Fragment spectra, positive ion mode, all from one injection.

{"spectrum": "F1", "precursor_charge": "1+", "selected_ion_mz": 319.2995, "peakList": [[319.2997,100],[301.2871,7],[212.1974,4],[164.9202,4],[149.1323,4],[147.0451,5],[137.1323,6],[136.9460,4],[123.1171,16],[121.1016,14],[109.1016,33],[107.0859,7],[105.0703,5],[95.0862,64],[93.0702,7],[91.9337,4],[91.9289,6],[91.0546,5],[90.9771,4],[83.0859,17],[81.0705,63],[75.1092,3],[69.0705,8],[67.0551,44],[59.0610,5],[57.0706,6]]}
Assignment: Peaks explained: 123.1171 C9H15+, 109.1016 C8H13+, 95.0862 C7H11+, 83.0859 C6H11+, 81.0705 C6H9+, 67.0551 C5H7+. Ion formula C22H39O+; adduct and structure open. Class: Fatty Acyls. tR 368 s.

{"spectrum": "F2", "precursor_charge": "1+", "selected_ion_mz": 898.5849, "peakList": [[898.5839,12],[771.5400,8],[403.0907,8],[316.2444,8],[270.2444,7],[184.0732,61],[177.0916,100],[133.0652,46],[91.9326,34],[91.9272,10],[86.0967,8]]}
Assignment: No annotation. tR 266 s.

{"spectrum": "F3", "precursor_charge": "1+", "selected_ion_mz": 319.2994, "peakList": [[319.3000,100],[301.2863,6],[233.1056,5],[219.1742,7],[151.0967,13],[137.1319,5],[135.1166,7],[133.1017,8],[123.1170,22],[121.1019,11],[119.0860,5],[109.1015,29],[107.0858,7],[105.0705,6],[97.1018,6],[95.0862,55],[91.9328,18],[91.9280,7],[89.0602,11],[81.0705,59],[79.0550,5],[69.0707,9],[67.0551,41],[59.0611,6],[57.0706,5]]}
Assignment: Fragments: 109.1015 C8H13+, 95.0862 C7H11+, 81.0705 C6H9+, 67.0551 C5H7+. Ion formula C22H39O+; adduct and structure open. Class: Fatty Acyls. tR 244 s.

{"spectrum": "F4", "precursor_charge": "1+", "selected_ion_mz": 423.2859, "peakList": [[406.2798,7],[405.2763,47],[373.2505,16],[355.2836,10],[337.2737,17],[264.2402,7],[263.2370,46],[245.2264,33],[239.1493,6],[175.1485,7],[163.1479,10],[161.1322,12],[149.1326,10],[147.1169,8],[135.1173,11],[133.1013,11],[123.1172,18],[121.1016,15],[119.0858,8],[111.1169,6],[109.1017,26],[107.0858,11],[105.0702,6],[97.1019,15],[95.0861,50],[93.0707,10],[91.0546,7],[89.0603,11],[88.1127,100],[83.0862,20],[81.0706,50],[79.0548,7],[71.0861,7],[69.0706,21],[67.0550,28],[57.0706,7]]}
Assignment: Main product ions: 405.2763 C23H37N2O4+, 95.0861 C7H11+, 88.1127 C5H14N+, 81.0706 C6H9+. C23H39N2O5+ fits the precursor and fragments; [M+H]+ of C23H38N2O5. Structure not assigned. tR 251 s.

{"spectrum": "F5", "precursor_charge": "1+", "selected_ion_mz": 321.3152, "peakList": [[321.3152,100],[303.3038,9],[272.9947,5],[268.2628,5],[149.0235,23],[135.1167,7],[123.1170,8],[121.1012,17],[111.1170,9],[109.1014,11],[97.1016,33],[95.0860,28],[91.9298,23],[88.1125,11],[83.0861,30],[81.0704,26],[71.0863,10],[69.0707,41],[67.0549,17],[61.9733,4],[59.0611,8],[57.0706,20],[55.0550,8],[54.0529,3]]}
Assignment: Assigned ions: 97.1016 C7H13+, 95.0860 C7H11+, 83.0861 C6H11+, 69.0707 C5H9+. Ion formula C22H41O+; adduct and structure open. Possibly formed in the source. tR 494 s.

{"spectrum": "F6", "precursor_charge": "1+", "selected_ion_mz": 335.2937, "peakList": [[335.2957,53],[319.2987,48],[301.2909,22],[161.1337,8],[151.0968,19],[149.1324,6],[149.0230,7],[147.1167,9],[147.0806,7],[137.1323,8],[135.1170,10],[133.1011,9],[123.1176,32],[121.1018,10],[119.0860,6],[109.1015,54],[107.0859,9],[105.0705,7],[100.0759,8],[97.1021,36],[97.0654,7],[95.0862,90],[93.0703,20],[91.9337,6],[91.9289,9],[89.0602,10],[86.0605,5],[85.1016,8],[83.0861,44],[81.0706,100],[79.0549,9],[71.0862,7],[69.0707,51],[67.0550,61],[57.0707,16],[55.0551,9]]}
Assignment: Fragments: 109.1015 C8H13+, 95.0862 C7H11+, 83.0861 C6H11+, 81.0706 C6H9+, 69.0707 C5H9+, 67.0550 C5H7+. Ion formula C22H39O2+; adduct and structure open. tR 250 s.

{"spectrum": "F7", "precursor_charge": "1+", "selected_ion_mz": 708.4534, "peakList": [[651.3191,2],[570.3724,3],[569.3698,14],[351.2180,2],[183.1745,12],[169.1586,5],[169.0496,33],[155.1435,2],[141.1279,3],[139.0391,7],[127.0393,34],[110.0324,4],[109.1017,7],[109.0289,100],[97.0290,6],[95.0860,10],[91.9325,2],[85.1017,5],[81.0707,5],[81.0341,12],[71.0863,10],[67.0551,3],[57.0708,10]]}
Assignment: Main product ions: 183.1745 C12H23O+, 169.0496 C8H9O4+, 127.0393 C6H7O3+, 109.0289 C6H5O2+, 95.0860 C7H11+, 81.0341 C5H5O+. Ion C35H66NO13+, likely [M+NH4]+ of C35H62O13; structure open. tR 316 s.
Structure candidates for C35H62O13 [M+NH4]+, most likely first: CCCCCCCCCCCC(=O)OC1C(OCC(O)C(O)CO)OC(COC(C)=O)C(OC(C)=O)C1OC(=O)CCCCCCCC (in silico), p=17% | none of these, p=83%

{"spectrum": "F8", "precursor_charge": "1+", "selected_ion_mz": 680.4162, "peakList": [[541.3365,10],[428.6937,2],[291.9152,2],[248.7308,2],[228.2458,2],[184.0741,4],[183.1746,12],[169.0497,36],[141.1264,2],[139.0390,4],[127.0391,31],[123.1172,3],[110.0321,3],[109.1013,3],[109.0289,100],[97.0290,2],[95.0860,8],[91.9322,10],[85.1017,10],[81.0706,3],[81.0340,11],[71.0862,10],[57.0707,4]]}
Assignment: Assigned ions: 183.1746 C12H23O+, 169.0497 C8H9O4+, 127.0391 C6H7O3+, 109.0289 C6H5O2+, 85.1017 C6H13+, 81.0340 C5H5O+. Ion C33H62NO13+, likely [M+NH4]+ of C33H58O13; structure open. Class: Saccharolipids. tR 265 s.
Structure candidates for C33H58O13 [M+NH4]+, most likely first: CCCCCCCCCCCC(=O)OC1C(OCC(O)C(O)CO)OC(COC(C)=O)C(OC(C)=O)C1OC(=O)CCCCCC (in silico), p=13% | Ustilipid E1, CCCCCCCCCCCCCCCC(=O)OC1C(OC(C)=O)C(COC(C)=O)OC(OCC(O)C(O)CO)C1OC(=O)CC, p=3% | none of these, p=84%

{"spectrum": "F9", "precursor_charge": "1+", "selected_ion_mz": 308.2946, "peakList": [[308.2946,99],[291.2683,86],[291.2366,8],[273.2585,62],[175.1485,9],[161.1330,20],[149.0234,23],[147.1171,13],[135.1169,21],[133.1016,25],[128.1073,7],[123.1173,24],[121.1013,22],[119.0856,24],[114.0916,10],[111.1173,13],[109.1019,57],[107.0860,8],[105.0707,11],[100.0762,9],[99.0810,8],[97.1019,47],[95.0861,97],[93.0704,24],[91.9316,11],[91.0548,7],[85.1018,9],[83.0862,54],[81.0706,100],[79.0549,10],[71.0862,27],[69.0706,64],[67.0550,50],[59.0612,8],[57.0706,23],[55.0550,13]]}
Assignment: Main product ions: 291.2683 C20H35O+, 95.0861 C7H11+, 81.0706 C6H9+. Ion formula C20H38NO+; adduct and structure open. tR 306 s.

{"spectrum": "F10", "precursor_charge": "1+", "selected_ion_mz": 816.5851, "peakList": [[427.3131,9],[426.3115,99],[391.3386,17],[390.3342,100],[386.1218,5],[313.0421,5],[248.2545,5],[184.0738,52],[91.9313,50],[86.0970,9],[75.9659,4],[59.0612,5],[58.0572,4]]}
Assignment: [M+H]+ of PC O-40:8, C48H82NO7P (rule-based lipid annotation). tR 371 s.

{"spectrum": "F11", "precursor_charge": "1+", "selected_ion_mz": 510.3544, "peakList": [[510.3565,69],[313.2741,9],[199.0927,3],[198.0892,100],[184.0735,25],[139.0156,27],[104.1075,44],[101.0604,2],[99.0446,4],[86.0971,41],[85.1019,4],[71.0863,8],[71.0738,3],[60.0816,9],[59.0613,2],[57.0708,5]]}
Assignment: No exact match. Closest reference: LPC 16:0 ([M]+ 496.3398), shifted by +14.0157 (+CH2). 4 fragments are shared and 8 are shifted. That gives C25H53NO7P+. Most simply one more CH2 (methylated form or homolog), position undetermined. The scaffold is a hypothesis. tR 242 s.

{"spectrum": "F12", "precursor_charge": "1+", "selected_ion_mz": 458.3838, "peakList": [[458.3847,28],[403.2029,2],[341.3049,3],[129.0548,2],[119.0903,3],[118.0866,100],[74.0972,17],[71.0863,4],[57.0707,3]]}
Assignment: Fragments: 118.0866 C5H12NO2+, 71.0863 C5H11+. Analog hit: Val-C20:0 | CCCCCCCCCCCCCCCCCCCC(=O)NC(C(=O)O)C(C)C | [M+H]+ | delta +46.0055 | +CH2O2. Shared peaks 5, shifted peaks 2. Ion C26H52NO5+, neutral C26H51NO5. Treat the relationship as a lead only. tR 318 s.

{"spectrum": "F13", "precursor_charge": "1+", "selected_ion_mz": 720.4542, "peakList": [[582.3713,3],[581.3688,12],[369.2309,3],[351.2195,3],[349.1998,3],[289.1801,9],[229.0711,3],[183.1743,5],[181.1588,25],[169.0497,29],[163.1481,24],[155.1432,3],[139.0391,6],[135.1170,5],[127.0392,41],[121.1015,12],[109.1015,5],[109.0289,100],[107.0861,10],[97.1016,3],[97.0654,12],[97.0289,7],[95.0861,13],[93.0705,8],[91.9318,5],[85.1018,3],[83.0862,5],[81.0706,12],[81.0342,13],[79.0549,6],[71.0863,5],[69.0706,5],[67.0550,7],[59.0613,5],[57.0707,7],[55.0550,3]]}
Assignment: Assigned ions: 127.0392 C6H7O3+, 109.0289 C6H5O2+. Ion C36H66NO13+, likely [M+NH4]+ of C36H62O13; structure open. tR 313 s.

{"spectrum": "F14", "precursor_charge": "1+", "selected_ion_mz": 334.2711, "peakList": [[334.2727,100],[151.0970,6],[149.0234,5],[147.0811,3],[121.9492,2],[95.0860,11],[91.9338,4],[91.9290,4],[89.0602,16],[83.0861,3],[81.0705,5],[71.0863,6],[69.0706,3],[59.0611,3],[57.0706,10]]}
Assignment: Ion formula C19H37NNaO2+; adduct and structure open. Another ion of the same compound would help confirm this. tR 256 s.

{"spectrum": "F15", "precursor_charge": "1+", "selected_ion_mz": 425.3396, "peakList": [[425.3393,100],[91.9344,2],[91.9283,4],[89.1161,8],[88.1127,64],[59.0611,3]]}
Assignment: No annotation. tR 518 s.

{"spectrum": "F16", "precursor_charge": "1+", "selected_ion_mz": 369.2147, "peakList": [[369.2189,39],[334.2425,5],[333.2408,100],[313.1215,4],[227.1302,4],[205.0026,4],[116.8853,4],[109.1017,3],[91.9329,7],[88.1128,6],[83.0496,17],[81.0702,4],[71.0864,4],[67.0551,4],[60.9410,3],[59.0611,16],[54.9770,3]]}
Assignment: Ion C19H35ClNaO3+, likely [M+Na]+ of C19H35ClO3; structure open. tR 267 s.

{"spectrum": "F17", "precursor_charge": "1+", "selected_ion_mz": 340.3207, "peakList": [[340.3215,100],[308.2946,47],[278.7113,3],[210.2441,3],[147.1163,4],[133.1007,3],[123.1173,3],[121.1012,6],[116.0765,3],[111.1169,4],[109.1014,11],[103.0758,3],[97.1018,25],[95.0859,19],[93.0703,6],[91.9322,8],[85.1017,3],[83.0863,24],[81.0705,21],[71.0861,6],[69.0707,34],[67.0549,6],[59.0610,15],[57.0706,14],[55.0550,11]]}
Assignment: Peaks explained: 308.2946 C20H38NO+, 97.1018 C7H13+, 83.0863 C6H11+, 69.0707 C5H9+. Ion formula C21H42NO2+; adduct and structure open. tR 306 s.

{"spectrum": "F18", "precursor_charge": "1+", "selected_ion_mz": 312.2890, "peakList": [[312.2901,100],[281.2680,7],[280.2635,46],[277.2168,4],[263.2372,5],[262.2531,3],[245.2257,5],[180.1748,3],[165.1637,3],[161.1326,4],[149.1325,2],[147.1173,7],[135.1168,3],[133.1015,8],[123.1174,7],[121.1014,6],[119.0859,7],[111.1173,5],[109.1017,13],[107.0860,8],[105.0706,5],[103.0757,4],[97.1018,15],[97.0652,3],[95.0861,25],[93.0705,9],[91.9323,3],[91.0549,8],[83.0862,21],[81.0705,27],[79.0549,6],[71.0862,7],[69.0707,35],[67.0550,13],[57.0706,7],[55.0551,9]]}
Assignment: Fragments: 280.2635 C18H34NO+, 69.0707 C5H9+. Ion formula C19H38NO2+; adduct and structure open. tR 255 s.

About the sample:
Source: Homo sapiens
Acquired on: Q-Exactive
Preparation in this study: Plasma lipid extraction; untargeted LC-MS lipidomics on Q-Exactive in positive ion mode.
Clinical group: normal control
Method: positive mode LC-MS, Q-Exactive
Material: plasma
Data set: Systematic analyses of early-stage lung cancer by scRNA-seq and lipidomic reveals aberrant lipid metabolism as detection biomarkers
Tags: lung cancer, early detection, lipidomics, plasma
